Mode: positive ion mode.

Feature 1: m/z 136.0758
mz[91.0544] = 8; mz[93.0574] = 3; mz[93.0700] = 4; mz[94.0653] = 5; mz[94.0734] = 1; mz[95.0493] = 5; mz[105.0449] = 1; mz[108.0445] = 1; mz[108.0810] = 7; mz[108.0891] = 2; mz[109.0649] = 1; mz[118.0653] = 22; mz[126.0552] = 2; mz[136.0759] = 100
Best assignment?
The ion is C8H10NO+. RT 13.4 min.
Peaks: m/z 91.0544 C7H7+ (CH3NO lost) | m/z 93.0574 C6H7N+• | m/z 93.0700 C7H9+ (HNCO lost) | m/z 94.0653 C6H8N+ (C2H2O lost) | m/z 95.0493 C6H7O+ (C2H3N lost) | m/z 108.0445 C6H6NO+ (C2H4 lost) | m/z 108.0810 C7H10N+ (CO lost) | m/z 109.0649 C7H9O+ (HCN lost) | m/z 118.0653 C8H8N+ (H2O lost) | m/z 136.0759 precursor

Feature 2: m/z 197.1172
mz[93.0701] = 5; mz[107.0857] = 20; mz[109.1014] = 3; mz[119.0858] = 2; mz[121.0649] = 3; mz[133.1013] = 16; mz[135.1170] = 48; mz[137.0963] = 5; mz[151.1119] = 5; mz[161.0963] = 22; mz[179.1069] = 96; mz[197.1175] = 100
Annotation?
[M+H]+, C11H16O3, C12=CC(=O)OC1(C)CC(O)CC2(C)C, Loliolide [level 2]. Compound class: Organoheterocyclic compounds > Benzofurans. RT 13.4 min.
Peaks: m/z 93.0701 C7H9+ (C4H8O3 lost) | m/z 107.0857 C8H11+ (C3H6O3 lost) | m/z 109.1014 C8H13+ (C3H4O3 lost) | m/z 119.0858 C9H11+ (C2H6O3 lost) | m/z 121.0649 C8H9O+ (C3H8O2 lost) | m/z 133.1013 C10H13+ (CH2O2 + H2O lost) | m/z 135.1170 C10H15+ (CH2O3 lost) | m/z 137.0963 C9H13O+ (C2H4O2 lost) | m/z 151.1119 C10H15O+ (CH2O2 lost) | m/z 161.0963 C11H13O+ (2 H2O lost) | m/z 179.1069 C11H15O2+ (H2O lost) | m/z 197.1175 precursor

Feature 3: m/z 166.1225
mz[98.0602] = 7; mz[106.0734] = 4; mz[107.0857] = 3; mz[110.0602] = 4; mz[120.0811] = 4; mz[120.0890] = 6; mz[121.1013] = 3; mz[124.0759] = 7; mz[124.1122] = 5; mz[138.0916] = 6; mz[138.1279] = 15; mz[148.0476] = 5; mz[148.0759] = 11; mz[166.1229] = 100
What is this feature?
The ion is C10H16NO+. RT 13.4 min.
Peaks: m/z 98.0602 C5H8NO+ (C5H8 lost) | m/z 107.0857 C8H11+ (C2H5NO lost) | m/z 110.0602 C6H8NO+ (C4H8 lost) | m/z 120.0811 C8H10N+ (C2H6O lost) | m/z 121.1013 C9H13+ (CH3NO lost) | m/z 124.0759 C7H10NO+ (C3H6 lost) | m/z 124.1122 C8H14N+ (C2H2O lost) | m/z 138.0916 C8H12NO+ (C2H4 lost) | m/z 138.1279 C9H16N+ (CO lost) | m/z 166.1229 precursor

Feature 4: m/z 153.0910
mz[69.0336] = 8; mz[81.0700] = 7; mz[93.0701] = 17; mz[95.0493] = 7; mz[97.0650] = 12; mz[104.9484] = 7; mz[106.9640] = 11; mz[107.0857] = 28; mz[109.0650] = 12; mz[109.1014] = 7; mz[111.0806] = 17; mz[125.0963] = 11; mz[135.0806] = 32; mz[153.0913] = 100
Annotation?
The ion is C9H13O2+. RT 13.4 min.
Peaks: m/z 69.0336 C4H5O+ (C5H8O lost) | m/z 81.0700 C6H9+ (C3H4O2 lost) | m/z 93.0701 C7H9+ (C2H4O2 lost) | m/z 95.0493 C6H7O+ (C3H6O lost) | m/z 97.0650 C6H9O+ (C3H4O lost) | m/z 107.0857 C8H11+ (CH2O2 lost) | m/z 109.0650 C7H9O+ (C2H4O lost) | m/z 109.1014 C8H13+ (CO2 lost) | m/z 111.0806 C7H11O+ (C2H2O lost) | m/z 125.0963 C8H13O+ (CO lost) | m/z 135.0806 C9H11O+ (H2O lost) | m/z 153.0913 precursor

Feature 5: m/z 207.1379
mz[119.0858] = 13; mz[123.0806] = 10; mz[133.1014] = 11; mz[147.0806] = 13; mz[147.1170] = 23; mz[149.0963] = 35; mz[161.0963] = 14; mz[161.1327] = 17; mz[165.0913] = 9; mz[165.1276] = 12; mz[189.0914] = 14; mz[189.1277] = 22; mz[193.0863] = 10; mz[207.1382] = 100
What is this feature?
The ion is C13H19O2+. RT 13.4 min.
Peaks: m/z 119.0858 C9H11+ (C4H8O2 lost) | m/z 123.0806 C8H11O+ (C5H8O lost) | m/z 133.1014 C10H13+ (C3H6O2 lost) | m/z 147.0806 C10H11O+ (C3H8O lost) | m/z 147.1170 C11H15+ (C2H4O2 lost) | m/z 149.0963 C10H13O+ (C3H6O lost) | m/z 161.0963 C11H13O+ (C2H6O lost) | m/z 161.1327 C12H17+ (CH2O2 lost) | m/z 165.0913 C10H13O2+ (C3H6 lost) | m/z 165.1276 C11H17O+ (C2H2O lost) | m/z 189.1277 C13H17O+ (H2O lost) | m/z 207.1382 precursor

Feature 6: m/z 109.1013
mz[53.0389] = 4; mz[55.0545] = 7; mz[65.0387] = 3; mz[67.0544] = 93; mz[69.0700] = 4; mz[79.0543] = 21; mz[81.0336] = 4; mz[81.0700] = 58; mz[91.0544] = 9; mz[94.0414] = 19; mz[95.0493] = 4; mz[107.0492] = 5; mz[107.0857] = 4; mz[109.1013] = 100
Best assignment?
The ion is C8H13+. RT 13.5 min.
Peaks: m/z 53.0389 C4H5+ (C4H8 lost) | m/z 55.0545 C4H7+ (C4H6 lost) | m/z 67.0544 C5H7+ (C3H6 lost) | m/z 69.0700 C5H9+ (C3H4 lost) | m/z 79.0543 C6H7+ (C2H6 lost) | m/z 81.0700 C6H9+ (C2H4 lost) | m/z 109.1013 precursor

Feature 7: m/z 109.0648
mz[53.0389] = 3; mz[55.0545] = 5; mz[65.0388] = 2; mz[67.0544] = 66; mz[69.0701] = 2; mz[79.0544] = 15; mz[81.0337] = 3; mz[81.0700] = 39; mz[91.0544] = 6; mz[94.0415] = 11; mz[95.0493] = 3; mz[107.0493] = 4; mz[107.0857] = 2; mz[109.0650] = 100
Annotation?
The ion is C7H9O+. RT 13.5 min.
Peaks: m/z 53.0389 C4H5+ (C3H4O lost) | m/z 55.0545 C4H7+ (C3H2O lost) | m/z 67.0544 C5H7+ (C2H2O lost) | m/z 79.0544 C6H7+ (CH2O lost) | m/z 81.0337 C5H5O+ (C2H4 lost) | m/z 81.0700 C6H9+ (CO lost) | m/z 91.0544 C7H7+ (H2O lost) | m/z 94.0415 C6H6O+• | m/z 95.0493 C6H7O+ (CH2 lost) | m/z 109.0650 precursor

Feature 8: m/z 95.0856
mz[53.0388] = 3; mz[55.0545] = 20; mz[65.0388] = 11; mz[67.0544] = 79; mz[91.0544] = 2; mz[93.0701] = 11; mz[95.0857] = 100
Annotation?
The ion is C7H11+. RT 13.5 min.
Peaks: m/z 55.0545 C4H7+ (C3H4 lost) | m/z 65.0388 C5H5+ (C2H6 lost) | m/z 67.0544 C5H7+ (C2H4 lost) | m/z 95.0857 precursor

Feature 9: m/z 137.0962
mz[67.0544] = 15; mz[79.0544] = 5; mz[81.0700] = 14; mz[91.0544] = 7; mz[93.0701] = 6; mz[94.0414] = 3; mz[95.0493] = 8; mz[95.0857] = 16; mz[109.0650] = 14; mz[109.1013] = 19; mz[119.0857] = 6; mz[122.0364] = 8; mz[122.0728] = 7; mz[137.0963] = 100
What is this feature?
The ion is C9H13O+. RT 13.5 min.
Peaks: m/z 67.0544 C5H7+ (C4H6O lost) | m/z 79.0544 C6H7+ (C3H6O lost) | m/z 81.0700 C6H9+ (C3H4O lost) | m/z 91.0544 C7H7+ (C2H6O lost) | m/z 93.0701 C7H9+ (C2H4O lost) | m/z 94.0414 C6H6O+• | m/z 95.0493 C6H7O+ (C3H6 lost) | m/z 95.0857 C7H11+ (C2H2O lost) | m/z 109.0650 C7H9O+ (C2H4 lost) | m/z 109.1013 C8H13+ (CO lost) | m/z 119.0857 C9H11+ (H2O lost) | m/z 122.0728 C8H10O+• | m/z 137.0963 precursor

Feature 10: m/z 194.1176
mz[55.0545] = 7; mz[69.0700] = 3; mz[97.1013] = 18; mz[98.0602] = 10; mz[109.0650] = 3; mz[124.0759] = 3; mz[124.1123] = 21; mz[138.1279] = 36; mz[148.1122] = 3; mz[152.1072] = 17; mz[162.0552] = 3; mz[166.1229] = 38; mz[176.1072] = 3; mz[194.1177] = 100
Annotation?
The ion is C11H16NO2+. RT 13.5 min.
Peaks: m/z 55.0545 C4H7+ (C7H9NO2 lost) | m/z 69.0700 C5H9+ (C6H7NO2 lost) | m/z 97.1013 C7H13+ (C4H3NO2 lost) | m/z 98.0602 C5H8NO+ (C6H8O lost) | m/z 109.0650 C7H9O+ (C4H7NO lost) | m/z 124.0759 C7H10NO+ (C4H6O lost) | m/z 124.1123 C8H14N+ (C3H2O2 lost) | m/z 138.1279 C9H16N+ (C2O2 lost) | m/z 148.1122 C10H14N+ (CH2O2 lost) | m/z 152.1072 C9H14NO+ (C2H2O lost) | m/z 166.1229 C10H16NO+ (CO lost) | m/z 176.1072 C11H14NO+ (H2O lost) | m/z 194.1177 precursor

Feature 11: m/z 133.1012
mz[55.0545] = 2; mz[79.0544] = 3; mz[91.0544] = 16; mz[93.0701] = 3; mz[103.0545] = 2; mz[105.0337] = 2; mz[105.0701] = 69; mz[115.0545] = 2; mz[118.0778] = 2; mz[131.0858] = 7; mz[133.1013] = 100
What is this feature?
The ion is C10H13+. RT 13.5 min.
Peaks: m/z 79.0544 C6H7+ (C4H6 lost) | m/z 91.0544 C7H7+ (C3H6 lost) | m/z 93.0701 C7H9+ (C3H4 lost) | m/z 105.0701 C8H9+ (C2H4 lost) | m/z 133.1013 precursor

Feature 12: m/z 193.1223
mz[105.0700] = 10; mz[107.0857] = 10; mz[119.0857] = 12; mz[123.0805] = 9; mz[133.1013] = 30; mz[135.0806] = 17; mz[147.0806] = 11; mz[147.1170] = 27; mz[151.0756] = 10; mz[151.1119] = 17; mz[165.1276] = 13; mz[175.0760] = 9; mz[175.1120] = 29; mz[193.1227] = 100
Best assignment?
The ion is C12H17O2+. RT 13.5 min.
Peaks: m/z 105.0700 C8H9+ (C4H8O2 lost) | m/z 107.0857 C8H11+ (C4H6O2 lost) | m/z 119.0857 C9H11+ (C3H6O2 lost) | m/z 123.0805 C8H11O+ (C4H6O lost) | m/z 133.1013 C10H13+ (C2H4O2 lost) | m/z 135.0806 C9H11O+ (C3H6O lost) | m/z 147.0806 C10H11O+ (C2H6O lost) | m/z 147.1170 C11H15+ (CH2O2 lost) | m/z 151.0756 C9H11O2+ (C3H6 lost) | m/z 151.1119 C10H15O+ (C2H2O lost) | m/z 165.1276 C11H17O+ (CO lost) | m/z 175.1120 C12H15O+ (H2O lost) | m/z 193.1227 precursor

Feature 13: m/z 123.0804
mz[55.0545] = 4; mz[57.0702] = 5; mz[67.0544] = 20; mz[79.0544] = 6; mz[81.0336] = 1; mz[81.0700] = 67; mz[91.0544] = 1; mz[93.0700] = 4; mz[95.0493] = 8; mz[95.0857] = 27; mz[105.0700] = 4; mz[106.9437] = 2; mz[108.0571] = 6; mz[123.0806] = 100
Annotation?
The ion is C8H11O+. Likely class: Phenols. RT 13.5 min.
Peaks: m/z 55.0545 C4H7+ (C4H4O lost) | m/z 57.0702 C4H9+ (C4H2O lost) | m/z 67.0544 C5H7+ (C3H4O lost) | m/z 79.0544 C6H7+ (C2H4O lost) | m/z 81.0700 C6H9+ (C2H2O lost) | m/z 93.0700 C7H9+ (CH2O lost) | m/z 95.0493 C6H7O+ (C2H4 lost) | m/z 95.0857 C7H11+ (CO lost) | m/z 105.0700 C8H9+ (H2O lost) | m/z 123.0806 precursor

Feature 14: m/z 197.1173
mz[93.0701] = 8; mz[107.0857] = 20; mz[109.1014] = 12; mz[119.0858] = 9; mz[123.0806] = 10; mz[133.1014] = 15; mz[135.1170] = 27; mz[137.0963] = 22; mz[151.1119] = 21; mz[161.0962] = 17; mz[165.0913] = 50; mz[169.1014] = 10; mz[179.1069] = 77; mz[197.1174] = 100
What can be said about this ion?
The ion is C11H17O3+. Likely class: Benzofurans. RT 13.6 min.
Peaks: m/z 93.0701 C7H9+ (C4H8O3 lost) | m/z 107.0857 C8H11+ (C3H6O3 lost) | m/z 109.1014 C8H13+ (C3H4O3 lost) | m/z 119.0858 C9H11+ (C2H6O3 lost) | m/z 123.0806 C8H11O+ (C3H6O2 lost) | m/z 133.1014 C10H13+ (CH2O2 + H2O lost) | m/z 135.1170 C10H15+ (CH2O3 lost) | m/z 137.0963 C9H13O+ (C2H4O2 lost) | m/z 151.1119 C10H15O+ (CH2O2 lost) | m/z 161.0962 C11H13O+ (2 H2O lost) | m/z 165.0913 C10H13O2+ (CH4O lost) | m/z 179.1069 C11H15O2+ (H2O lost) | m/z 197.1174 precursor

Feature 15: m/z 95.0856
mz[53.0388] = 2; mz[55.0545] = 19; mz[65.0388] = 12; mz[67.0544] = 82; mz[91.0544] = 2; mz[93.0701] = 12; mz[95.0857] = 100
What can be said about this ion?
The ion is C7H11+. RT 13.7 min.
Peaks: m/z 55.0545 C4H7+ (C3H4 lost) | m/z 65.0388 C5H5+ (C2H6 lost) | m/z 67.0544 C5H7+ (C2H4 lost) | m/z 95.0857 precursor

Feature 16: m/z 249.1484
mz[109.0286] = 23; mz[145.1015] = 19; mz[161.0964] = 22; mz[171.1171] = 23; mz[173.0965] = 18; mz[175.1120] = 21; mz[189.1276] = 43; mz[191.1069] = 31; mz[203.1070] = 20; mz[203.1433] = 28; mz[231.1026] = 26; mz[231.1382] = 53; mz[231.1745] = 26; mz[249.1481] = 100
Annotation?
The ion is C15H21O3+. Likely class: Prenol lipids. RT 13.7 min.
Peaks: m/z 109.0286 C6H5O2+ (C9H16O lost) | m/z 145.1015 C11H13+ (C4H8O3 lost) | m/z 161.0964 C11H13O+ (C4H8O2 lost) | m/z 171.1171 C13H15+ (C2H6O3 lost) | m/z 173.0965 C12H13O+ (C3H8O2 lost) | m/z 175.1120 C12H15O+ (C3H6O2 lost) | m/z 189.1276 C13H17O+ (C2H4O2 lost) | m/z 191.1069 C12H15O2+ (C3H6O lost) | m/z 203.1070 C13H15O2+ (C2H6O lost) | m/z 203.1433 C14H19O+ (CH2O2 lost) | m/z 231.1382 C15H19O2+ (H2O lost) | m/z 249.1481 precursor

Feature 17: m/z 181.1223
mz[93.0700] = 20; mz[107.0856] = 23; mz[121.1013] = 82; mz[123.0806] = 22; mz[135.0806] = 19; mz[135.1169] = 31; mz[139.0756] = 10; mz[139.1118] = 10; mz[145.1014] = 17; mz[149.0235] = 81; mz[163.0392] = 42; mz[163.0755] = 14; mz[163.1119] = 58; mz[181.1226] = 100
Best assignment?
The ion is C11H17O2+. RT 13.7 min.
Peaks: m/z 93.0700 C7H9+ (C4H8O2 lost) | m/z 107.0856 C8H11+ (C3H6O2 lost) | m/z 121.1013 C9H13+ (C2H4O2 lost) | m/z 123.0806 C8H11O+ (C3H6O lost) | m/z 135.0806 C9H11O+ (C2H6O lost) | m/z 135.1169 C10H15+ (CH2O2 lost) | m/z 139.0756 C8H11O2+ (C3H6 lost) | m/z 139.1118 C9H15O+ (C2H2O lost) | m/z 145.1014 C11H13+ (2 H2O lost) | m/z 163.1119 C11H15O+ (H2O lost) | m/z 181.1226 precursor

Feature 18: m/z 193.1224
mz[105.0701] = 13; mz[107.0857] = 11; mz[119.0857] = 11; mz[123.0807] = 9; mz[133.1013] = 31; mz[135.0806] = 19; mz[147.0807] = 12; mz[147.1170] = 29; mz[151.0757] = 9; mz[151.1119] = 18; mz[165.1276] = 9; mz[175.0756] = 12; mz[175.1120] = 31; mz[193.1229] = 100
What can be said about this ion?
The ion is C12H17O2+. RT 13.7 min.
Peaks: m/z 105.0701 C8H9+ (C4H8O2 lost) | m/z 107.0857 C8H11+ (C4H6O2 lost) | m/z 119.0857 C9H11+ (C3H6O2 lost) | m/z 123.0807 C8H11O+ (C4H6O lost) | m/z 133.1013 C10H13+ (C2H4O2 lost) | m/z 135.0806 C9H11O+ (C3H6O lost) | m/z 147.0807 C10H11O+ (C2H6O lost) | m/z 147.1170 C11H15+ (CH2O2 lost) | m/z 151.0757 C9H11O2+ (C3H6 lost) | m/z 151.1119 C10H15O+ (C2H2O lost) | m/z 165.1276 C11H17O+ (CO lost) | m/z 175.1120 C12H15O+ (H2O lost) | m/z 193.1229 precursor

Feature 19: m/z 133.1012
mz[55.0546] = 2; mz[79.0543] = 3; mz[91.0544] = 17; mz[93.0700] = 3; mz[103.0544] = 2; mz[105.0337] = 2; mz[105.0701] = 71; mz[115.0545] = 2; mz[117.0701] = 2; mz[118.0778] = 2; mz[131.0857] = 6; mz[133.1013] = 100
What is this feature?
The ion is C10H13+. RT 13.7 min.
Peaks: m/z 79.0543 C6H7+ (C4H6 lost) | m/z 91.0544 C7H7+ (C3H6 lost) | m/z 93.0700 C7H9+ (C3H4 lost) | m/z 105.0701 C8H9+ (C2H4 lost) | m/z 133.1013 precursor

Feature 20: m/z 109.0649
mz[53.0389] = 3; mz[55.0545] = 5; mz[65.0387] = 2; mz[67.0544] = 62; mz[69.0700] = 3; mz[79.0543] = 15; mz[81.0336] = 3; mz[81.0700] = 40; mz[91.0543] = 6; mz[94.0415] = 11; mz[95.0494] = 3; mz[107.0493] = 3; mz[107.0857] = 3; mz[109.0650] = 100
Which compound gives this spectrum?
The ion is C7H9O+. RT 13.7 min.
Peaks: m/z 53.0389 C4H5+ (C3H4O lost) | m/z 55.0545 C4H7+ (C3H2O lost) | m/z 67.0544 C5H7+ (C2H2O lost) | m/z 79.0543 C6H7+ (CH2O lost) | m/z 81.0336 C5H5O+ (C2H4 lost) | m/z 81.0700 C6H9+ (CO lost) | m/z 91.0543 C7H7+ (H2O lost) | m/z 94.0415 C6H6O+• | m/z 95.0494 C6H7O+ (CH2 lost) | m/z 109.0650 precursor

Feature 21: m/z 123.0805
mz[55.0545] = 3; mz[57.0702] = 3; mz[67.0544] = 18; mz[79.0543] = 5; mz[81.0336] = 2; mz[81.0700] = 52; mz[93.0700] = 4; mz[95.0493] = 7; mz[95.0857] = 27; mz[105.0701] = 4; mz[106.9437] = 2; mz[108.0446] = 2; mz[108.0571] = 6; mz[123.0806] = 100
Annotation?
The ion is C8H11O+. Likely class: Phenols. RT 13.7 min.
Peaks: m/z 55.0545 C4H7+ (C4H4O lost) | m/z 57.0702 C4H9+ (C4H2O lost) | m/z 67.0544 C5H7+ (C3H4O lost) | m/z 79.0543 C6H7+ (C2H4O lost) | m/z 81.0700 C6H9+ (C2H2O lost) | m/z 93.0700 C7H9+ (CH2O lost) | m/z 95.0493 C6H7O+ (C2H4 lost) | m/z 95.0857 C7H11+ (CO lost) | m/z 105.0701 C8H9+ (H2O lost) | m/z 108.0571 C7H8O+• | m/z 123.0806 precursor

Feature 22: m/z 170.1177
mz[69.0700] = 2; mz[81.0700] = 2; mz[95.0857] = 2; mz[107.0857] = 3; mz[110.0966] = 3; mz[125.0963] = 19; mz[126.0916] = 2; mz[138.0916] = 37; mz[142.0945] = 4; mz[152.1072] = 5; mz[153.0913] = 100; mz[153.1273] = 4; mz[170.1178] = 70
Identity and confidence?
The ion is C9H16NO2+. RT 13.7 min.
Peaks: m/z 125.0963 C8H13O+ (CH3NO lost) | m/z 138.0916 C8H12NO+ (CH4O lost) | m/z 152.1072 C9H14NO+ (H2O lost) | m/z 153.0913 C9H13O2+ (NH3 lost) | m/z 170.1178 precursor

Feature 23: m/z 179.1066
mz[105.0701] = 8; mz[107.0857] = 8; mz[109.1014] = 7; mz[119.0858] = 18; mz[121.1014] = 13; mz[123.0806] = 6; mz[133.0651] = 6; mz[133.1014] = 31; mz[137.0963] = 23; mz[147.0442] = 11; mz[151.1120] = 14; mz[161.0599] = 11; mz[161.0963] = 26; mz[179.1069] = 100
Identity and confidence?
The ion is C11H15O2+. RT 13.7 min.
Peaks: m/z 105.0701 C8H9+ (C3H6O2 lost) | m/z 107.0857 C8H11+ (C3H4O2 lost) | m/z 109.1014 C8H13+ (C3H2O2 lost) | m/z 119.0858 C9H11+ (C2H4O2 lost) | m/z 121.1014 C9H13+ (C2H2O2 lost) | m/z 123.0806 C8H11O+ (C3H4O lost) | m/z 133.0651 C9H9O+ (C2H6O lost) | m/z 133.1014 C10H13+ (CH2O2 lost) | m/z 137.0963 C9H13O+ (C2H2O lost) | m/z 151.1120 C10H15O+ (CO lost) | m/z 161.0963 C11H13O+ (H2O lost) | m/z 179.1069 precursor

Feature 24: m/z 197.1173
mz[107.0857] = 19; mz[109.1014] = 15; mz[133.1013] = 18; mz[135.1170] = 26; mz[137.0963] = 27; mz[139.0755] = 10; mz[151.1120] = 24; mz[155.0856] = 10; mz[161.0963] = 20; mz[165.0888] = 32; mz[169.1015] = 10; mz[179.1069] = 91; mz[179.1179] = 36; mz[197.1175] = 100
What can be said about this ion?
The ion is C11H17O3+. Likely class: Benzofurans. RT 13.8 min.
Peaks: m/z 107.0857 C8H11+ (C3H6O3 lost) | m/z 109.1014 C8H13+ (C3H4O3 lost) | m/z 133.1013 C10H13+ (CH2O2 + H2O lost) | m/z 135.1170 C10H15+ (CH2O3 lost) | m/z 137.0963 C9H13O+ (C2H4O2 lost) | m/z 139.0755 C8H11O2+ (C3H6O lost) | m/z 151.1120 C10H15O+ (CH2O2 lost) | m/z 161.0963 C11H13O+ (2 H2O lost) | m/z 179.1069 C11H15O2+ (H2O lost) | m/z 197.1175 precursor

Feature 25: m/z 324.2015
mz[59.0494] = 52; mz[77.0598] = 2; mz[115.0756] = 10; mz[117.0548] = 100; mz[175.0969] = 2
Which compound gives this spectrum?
Ion formula probably C14H30NO7+. RT 13.8 min.
Peaks: m/z 59.0494 C3H7O+ | m/z 115.0756 C6H11O2+ | m/z 117.0548 C5H9O3+

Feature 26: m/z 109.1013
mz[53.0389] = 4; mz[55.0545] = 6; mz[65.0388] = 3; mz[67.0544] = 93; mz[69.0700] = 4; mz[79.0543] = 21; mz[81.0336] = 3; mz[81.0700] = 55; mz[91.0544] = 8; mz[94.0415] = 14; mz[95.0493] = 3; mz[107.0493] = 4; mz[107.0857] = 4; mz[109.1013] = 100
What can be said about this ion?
The ion is C8H13+. May be an in-source fragment. RT 13.8 min.
Peaks: m/z 53.0389 C4H5+ (C4H8 lost) | m/z 55.0545 C4H7+ (C4H6 lost) | m/z 67.0544 C5H7+ (C3H6 lost) | m/z 79.0543 C6H7+ (C2H6 lost) | m/z 81.0700 C6H9+ (C2H4 lost) | m/z 109.1013 precursor

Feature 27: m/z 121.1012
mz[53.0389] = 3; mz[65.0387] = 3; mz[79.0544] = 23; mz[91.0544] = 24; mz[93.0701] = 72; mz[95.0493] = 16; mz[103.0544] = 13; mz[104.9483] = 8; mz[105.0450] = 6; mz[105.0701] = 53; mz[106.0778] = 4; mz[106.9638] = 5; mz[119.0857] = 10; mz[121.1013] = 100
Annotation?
The ion is C9H13+. RT 13.9 min.
Peaks: m/z 53.0389 C4H5+ (C5H8 lost) | m/z 65.0387 C5H5+ (C4H8 lost) | m/z 79.0544 C6H7+ (C3H6 lost) | m/z 91.0544 C7H7+ (C2H6 lost) | m/z 93.0701 C7H9+ (C2H4 lost) | m/z 105.0701 C8H9+ (CH4 lost) | m/z 121.1013 precursor

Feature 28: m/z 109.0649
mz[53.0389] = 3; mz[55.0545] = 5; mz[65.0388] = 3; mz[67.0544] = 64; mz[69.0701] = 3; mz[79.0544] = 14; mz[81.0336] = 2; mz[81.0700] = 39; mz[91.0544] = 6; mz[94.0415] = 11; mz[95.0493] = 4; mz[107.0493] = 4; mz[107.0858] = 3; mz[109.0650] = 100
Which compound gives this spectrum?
The ion is C7H9O+. RT 13.9 min.
Peaks: m/z 53.0389 C4H5+ (C3H4O lost) | m/z 55.0545 C4H7+ (C3H2O lost) | m/z 65.0388 C5H5+ (C2H4O lost) | m/z 67.0544 C5H7+ (C2H2O lost) | m/z 79.0544 C6H7+ (CH2O lost) | m/z 81.0700 C6H9+ (CO lost) | m/z 91.0544 C7H7+ (H2O lost) | m/z 94.0415 C6H6O+• | m/z 95.0493 C6H7O+ (CH2 lost) | m/z 109.0650 precursor

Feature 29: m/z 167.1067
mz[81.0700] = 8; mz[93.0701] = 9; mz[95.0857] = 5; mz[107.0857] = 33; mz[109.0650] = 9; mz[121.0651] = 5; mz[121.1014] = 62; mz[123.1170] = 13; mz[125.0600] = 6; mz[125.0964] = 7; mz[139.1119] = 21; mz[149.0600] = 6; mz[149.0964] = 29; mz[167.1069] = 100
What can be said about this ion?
C10H15O2+; most likely C10H14O2 as [M+H]+. No structure assigned. RT 13.9 min.
Peaks: m/z 81.0700 C6H9+ (C4H6O2 lost) | m/z 93.0701 C7H9+ (C3H6O2 lost) | m/z 95.0857 C7H11+ (C3H4O2 lost) | m/z 107.0857 C8H11+ (C2H4O2 lost) | m/z 109.0650 C7H9O+ (C3H6O lost) | m/z 121.0651 C8H9O+ (C2H6O lost) | m/z 121.1014 C9H13+ (CH2O2 lost) | m/z 123.1170 C9H15+ (CO2 lost) | m/z 125.0600 C7H9O2+ (C3H6 lost) | m/z 125.0964 C8H13O+ (C2H2O lost) | m/z 139.1119 C9H15O+ (CO lost) | m/z 149.0964 C10H13O+ (H2O lost) | m/z 167.1069 precursor

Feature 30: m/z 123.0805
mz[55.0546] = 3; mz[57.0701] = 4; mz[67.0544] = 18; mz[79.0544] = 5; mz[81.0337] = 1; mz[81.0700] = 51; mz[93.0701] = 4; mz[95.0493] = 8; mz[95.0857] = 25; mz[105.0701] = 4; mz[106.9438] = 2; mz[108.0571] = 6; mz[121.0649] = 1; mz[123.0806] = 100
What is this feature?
The ion is C8H11O+. Likely class: Phenols. May be an in-source fragment. RT 13.9 min.
Peaks: m/z 55.0546 C4H7+ (C4H4O lost) | m/z 57.0701 C4H9+ (C4H2O lost) | m/z 67.0544 C5H7+ (C3H4O lost) | m/z 79.0544 C6H7+ (C2H4O lost) | m/z 81.0700 C6H9+ (C2H2O lost) | m/z 93.0701 C7H9+ (CH2O lost) | m/z 95.0493 C6H7O+ (C2H4 lost) | m/z 95.0857 C7H11+ (CO lost) | m/z 105.0701 C8H9+ (H2O lost) | m/z 108.0571 C7H8O+• | m/z 123.0806 precursor

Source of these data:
Acquired on: Q Exactive HF
Study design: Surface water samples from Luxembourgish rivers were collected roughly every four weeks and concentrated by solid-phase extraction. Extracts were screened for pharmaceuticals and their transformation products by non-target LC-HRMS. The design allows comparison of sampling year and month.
Method: LC-HRMS Q Exactive HF, positive mode
Material: river surface water
Setting: river, Luxembourg monitoring
Extract: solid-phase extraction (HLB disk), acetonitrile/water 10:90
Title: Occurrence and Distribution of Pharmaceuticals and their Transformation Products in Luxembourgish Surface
